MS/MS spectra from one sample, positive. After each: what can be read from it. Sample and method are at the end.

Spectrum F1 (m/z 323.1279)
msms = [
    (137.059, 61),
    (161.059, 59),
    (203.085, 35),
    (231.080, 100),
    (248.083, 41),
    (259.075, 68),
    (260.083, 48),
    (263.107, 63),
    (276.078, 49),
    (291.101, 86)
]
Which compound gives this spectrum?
Fragments: 291.101 C19H15O3+, 263.107 C18H15O2+, 259.075 C18H11O2+, 231.080 C17H11O+, 161.059 C10H9O2+, 137.059 C8H9O2+. Composition C20H19O4+; not identified further. It comes off at 9.7 min.

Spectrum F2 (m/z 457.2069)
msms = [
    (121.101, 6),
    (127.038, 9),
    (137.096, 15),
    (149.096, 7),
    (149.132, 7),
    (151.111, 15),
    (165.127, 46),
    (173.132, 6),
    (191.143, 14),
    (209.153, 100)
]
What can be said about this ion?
Fragment formulas: 209.153 C13H21O2+, 165.127 C11H17O+, 151.111 C10H15O+, 137.096 C9H13O+. Composition C22H33O10+; not identified further. Class: Fatty Acyls. It comes off at 9.9 min.

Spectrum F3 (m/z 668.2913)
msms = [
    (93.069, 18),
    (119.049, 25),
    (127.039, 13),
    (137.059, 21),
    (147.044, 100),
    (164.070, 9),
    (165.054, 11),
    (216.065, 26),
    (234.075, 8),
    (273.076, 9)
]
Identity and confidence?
Main product ions: 216.065 C12H10NO3+, 147.044 C9H7O2+, 137.059 C8H9O2+, 119.049 C8H7O+. Composition C32H46NO14+; not identified further. It comes off at 10.0 min.

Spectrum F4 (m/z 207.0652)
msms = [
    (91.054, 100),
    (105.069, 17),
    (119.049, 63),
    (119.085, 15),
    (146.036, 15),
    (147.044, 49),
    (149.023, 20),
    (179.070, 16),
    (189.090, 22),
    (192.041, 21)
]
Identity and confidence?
Fragments: 119.049 C8H7O+, 91.054 C7H7+. Composition C11H11O4+; not identified further. Class: Cinnamic acids and derivatives. It comes off at 9.9 min.

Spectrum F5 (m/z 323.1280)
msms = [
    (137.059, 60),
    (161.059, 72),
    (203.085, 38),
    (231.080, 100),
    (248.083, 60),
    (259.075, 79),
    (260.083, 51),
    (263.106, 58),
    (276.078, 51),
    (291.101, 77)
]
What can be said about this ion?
Peaks explained: 291.101 C19H15O3+, 259.075 C18H11O2+, 231.080 C17H11O+. Composition C20H19O4+; not identified further. It comes off at 9.9 min.

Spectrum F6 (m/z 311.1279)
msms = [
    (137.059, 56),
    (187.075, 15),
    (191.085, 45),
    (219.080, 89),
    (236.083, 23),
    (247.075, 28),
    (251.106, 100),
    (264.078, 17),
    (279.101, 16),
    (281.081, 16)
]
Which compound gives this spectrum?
Main product ions: 251.106 C17H15O2+, 219.080 C16H11O+, 191.085 C15H11+, 137.059 C8H9O2+. Composition C19H19O4+; not identified further. It comes off at 9.7 min.

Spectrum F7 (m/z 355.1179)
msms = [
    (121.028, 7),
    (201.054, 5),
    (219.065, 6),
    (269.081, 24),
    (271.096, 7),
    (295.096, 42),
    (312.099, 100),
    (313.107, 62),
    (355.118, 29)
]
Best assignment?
Fragment formulas: 313.107 C18H17O5+, 295.096 C18H15O4+, 269.081 C16H13O4+. C20H19O6+; most likely C20H18O6 as [M+H]+. No structure assigned. It comes off at 9.8 min.

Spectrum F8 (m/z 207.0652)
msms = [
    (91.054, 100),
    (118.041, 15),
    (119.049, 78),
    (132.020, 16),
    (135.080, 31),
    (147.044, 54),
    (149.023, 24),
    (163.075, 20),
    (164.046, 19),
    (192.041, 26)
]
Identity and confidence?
Main product ions: 147.044 C9H7O2+, 135.080 C9H11O+, 119.049 C8H7O+, 91.054 C7H7+. Composition C11H11O4+; not identified further. Class: Cinnamic acids and derivatives. It comes off at 9.7 min.

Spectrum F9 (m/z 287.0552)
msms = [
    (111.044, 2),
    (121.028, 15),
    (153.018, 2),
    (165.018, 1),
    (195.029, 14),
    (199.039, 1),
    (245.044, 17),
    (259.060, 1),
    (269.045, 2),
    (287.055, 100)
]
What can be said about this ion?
Composition C15H11O6+; not identified further. Class: Coumarins and derivatives. It comes off at 9.8 min.

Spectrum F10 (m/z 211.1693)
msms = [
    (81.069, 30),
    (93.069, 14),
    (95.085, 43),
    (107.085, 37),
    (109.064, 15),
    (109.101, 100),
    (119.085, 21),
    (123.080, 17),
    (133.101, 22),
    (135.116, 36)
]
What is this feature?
Assigned ions: 135.116 C10H15+, 109.101 C8H13+, 107.085 C8H11+, 95.085 C7H11+. C13H23O2+; most likely C13H22O2 as [M+H]+. No structure assigned. It comes off at 9.8 min.

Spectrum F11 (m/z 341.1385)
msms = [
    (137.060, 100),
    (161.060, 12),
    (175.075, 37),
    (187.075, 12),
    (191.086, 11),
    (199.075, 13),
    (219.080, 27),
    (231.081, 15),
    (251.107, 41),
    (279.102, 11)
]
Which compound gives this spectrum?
Fragment formulas: 251.107 C17H15O2+, 219.080 C16H11O+, 175.075 C11H11O2+, 137.060 C8H9O2+. Composition C20H21O5+; not identified further. It comes off at 9.9 min.
Candidates for C20H22O6 [M+H-H2O]+, with the chance of each: 0.10 Dehydrodiconiferyl alcohol, COc1cc(C2Oc3c(OC)cc(C=CCO)cc3C2CO)ccc1O | 0.03 COc1cc(C2Oc3cc(C=CCO)cc(OC)c3C2CO)ccc1O | 0.87 something else

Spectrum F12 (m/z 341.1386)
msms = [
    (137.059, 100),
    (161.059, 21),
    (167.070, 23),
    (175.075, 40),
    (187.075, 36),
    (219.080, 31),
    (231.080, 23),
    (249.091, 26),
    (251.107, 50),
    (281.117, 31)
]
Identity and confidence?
Fragments: 281.117 C18H17O3+, 251.107 C17H15O2+, 219.080 C16H11O+, 187.075 C12H11O2+, 175.075 C11H11O2+, 137.059 C8H9O2+. Composition C20H21O5+; not identified further. It comes off at 9.8 min.
Candidates for C20H22O6 [M+H-H2O]+, with the chance of each: 0.09 Dehydrodiconiferyl alcohol, COc1cc(C2Oc3c(OC)cc(C=CCO)cc3C2CO)ccc1O | 0.03 COc1cc(C2Oc3cc(C=CCO)cc(OC)c3C2CO)ccc1O | 0.88 something else

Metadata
Sample origin: Sorghum bicolor
Instrument: Orbitrap Fusion
Sample metadata: method: HSS T3 reversed-phase LC, positive ESI, Orbitrap Fusion; strain: accession PI56; material: root
Data set: Sorghum Root Metabolomics
